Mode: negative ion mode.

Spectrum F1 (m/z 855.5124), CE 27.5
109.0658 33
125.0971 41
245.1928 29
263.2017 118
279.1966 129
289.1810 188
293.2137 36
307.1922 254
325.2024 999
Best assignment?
Not annotated.

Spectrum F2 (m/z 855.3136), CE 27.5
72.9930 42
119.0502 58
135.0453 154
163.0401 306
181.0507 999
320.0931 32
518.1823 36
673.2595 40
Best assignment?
No confident match or formula.

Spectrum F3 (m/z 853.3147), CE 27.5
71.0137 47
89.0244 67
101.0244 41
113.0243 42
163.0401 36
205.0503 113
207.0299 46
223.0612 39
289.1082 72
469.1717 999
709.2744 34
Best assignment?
Not annotated.

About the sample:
Species named by the depositors: Coptis chinensis
Instrument: Q Exactive
Study: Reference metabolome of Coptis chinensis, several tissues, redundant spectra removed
